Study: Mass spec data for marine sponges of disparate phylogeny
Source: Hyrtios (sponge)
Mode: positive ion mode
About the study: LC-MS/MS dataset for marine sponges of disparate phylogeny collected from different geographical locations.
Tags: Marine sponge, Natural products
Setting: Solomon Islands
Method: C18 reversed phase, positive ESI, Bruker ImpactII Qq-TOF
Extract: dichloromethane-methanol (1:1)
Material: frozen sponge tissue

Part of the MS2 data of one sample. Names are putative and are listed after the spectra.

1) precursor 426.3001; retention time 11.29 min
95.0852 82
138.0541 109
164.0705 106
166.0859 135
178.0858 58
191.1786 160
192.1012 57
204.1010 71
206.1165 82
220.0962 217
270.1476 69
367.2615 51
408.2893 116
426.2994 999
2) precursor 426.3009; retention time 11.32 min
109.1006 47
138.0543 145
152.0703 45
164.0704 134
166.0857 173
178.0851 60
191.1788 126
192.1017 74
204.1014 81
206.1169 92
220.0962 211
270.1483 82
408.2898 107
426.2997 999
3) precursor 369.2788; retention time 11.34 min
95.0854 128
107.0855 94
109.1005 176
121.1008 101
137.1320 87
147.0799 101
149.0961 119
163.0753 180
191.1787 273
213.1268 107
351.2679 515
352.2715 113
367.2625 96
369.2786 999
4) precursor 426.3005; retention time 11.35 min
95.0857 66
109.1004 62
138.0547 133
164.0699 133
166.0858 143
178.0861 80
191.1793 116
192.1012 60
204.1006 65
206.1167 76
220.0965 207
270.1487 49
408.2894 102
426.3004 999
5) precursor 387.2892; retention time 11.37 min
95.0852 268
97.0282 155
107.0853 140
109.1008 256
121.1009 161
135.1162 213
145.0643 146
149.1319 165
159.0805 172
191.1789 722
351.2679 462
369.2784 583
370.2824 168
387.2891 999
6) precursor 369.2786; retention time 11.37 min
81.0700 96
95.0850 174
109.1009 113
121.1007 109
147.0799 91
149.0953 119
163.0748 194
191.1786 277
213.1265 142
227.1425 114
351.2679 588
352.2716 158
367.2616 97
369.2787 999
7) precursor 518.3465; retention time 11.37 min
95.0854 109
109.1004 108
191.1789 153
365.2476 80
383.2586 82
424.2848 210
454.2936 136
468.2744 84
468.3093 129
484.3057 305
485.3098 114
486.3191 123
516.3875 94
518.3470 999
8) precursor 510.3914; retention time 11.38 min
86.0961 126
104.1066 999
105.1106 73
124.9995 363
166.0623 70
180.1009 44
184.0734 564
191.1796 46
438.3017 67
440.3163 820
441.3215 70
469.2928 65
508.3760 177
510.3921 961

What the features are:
1 (426.3001): Ion C27H40NO3+, likely [M+H]+ of C27H39NO3; structure open.
Assigned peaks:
  426.2994 = precursor
  408.2893 = C27H38NO2+
  367.2615 = C25H35O2+
  270.1476 = C17H20NO2+
  220.0962 = C12H14NO3+
  206.1165 = C12H16NO2+
  204.1010 = C12H14NO2+
  192.1012 = C11H14NO2+
  178.0858 = C10H12NO2+
  166.0859 = C9H12NO2+
  164.0705 = C9H10NO2+
  138.0541 = C7H8NO2+
  95.0852 = C7H11+
2 (426.3009): The ion is C27H40NO3+.
Assigned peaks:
  426.2997 = precursor
  408.2898 = C27H38NO2+
  270.1483 = C17H20NO2+
  220.0962 = C12H14NO3+
  206.1169 = C12H16NO2+
  204.1014 = C12H14NO2+
  192.1017 = C11H14NO2+
  178.0851 = C10H12NO2+
  166.0857 = C9H12NO2+
  164.0704 = C9H10NO2+
  152.0703 = C8H10NO2+
  138.0543 = C7H8NO2+
  109.1006 = C8H13+
3 (369.2788): The ion is C25H37O2+.
Assigned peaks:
  369.2786 = precursor
  351.2679 = C25H35O+
  213.1268 = C15H17O+
  163.0753 = C10H11O2+
  149.0961 = C10H13O+
  147.0799 = C10H11O+
  137.1320 = C10H17+
  121.1008 = C9H13+
  109.1005 = C8H13+
  107.0855 = C8H11+
  95.0854 = C7H11+
4 (426.3005): The ion is C27H40NO3+. Confidence 0.99.
Assigned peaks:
  426.3004 = precursor
  408.2894 = C27H38NO2+
  270.1487 = C17H20NO2+
  220.0965 = C12H14NO3+
  206.1167 = C12H16NO2+
  204.1006 = C12H14NO2+
  192.1012 = C11H14NO2+
  178.0861 = C10H12NO2+
  166.0858 = C9H12NO2+
  164.0699 = C9H10NO2+
  138.0547 = C7H8NO2+
  109.1004 = C8H13+
  95.0857 = C7H11+
5 (387.2892): The ion is C25H39O3+. Confidence 1.00.
Assigned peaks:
  387.2891 = precursor
  369.2784 = C25H37O2+
  351.2679 = C25H35O+
  159.0805 = C11H11O+
  149.1319 = C11H17+
  145.0643 = C10H9O+
  135.1162 = C10H15+
  121.1009 = C9H13+
  109.1008 = C8H13+
  107.0853 = C8H11+
  97.0282 = C5H5O2+
  95.0852 = C7H11+
6 (369.2786): The ion is C25H37O2+.
Assigned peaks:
  369.2787 = precursor
  351.2679 = C25H35O+
  227.1425 = C16H19O+
  213.1265 = C15H17O+
  163.0748 = C10H11O2+
  149.0953 = C10H13O+
  147.0799 = C10H11O+
  121.1007 = C9H13+
  109.1009 = C8H13+
  95.0850 = C7H11+
  81.0700 = C6H9+
7 (518.3465): The ion is C30H48NO6+. Confidence 0.93.
Assigned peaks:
  518.3470 = precursor
  486.3191 = C29H44NO5+
  484.3057 = C29H42NO5+
  468.3093 = C29H42NO4+
  454.2936 = C28H40NO4+
  424.2848 = C27H38NO3+
  383.2586 = C25H35O3+
  109.1004 = C8H13+
  95.0854 = C7H11+
8 (510.3914): Ion C26H57NO6P+, likely [M+H]+ of C26H56NO6P; structure open. Likely class: Glycerophospholipids. Confidence 0.98.
Assigned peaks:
  510.3921 = precursor
  184.0734 = C5H15NO4P+
  180.1009 = C10H14NO2+
  166.0623 = C5H13NO3P+
  124.9995 = C2H6O4P+
  104.1066 = C5H14NO+
  86.0961 = C5H12N+
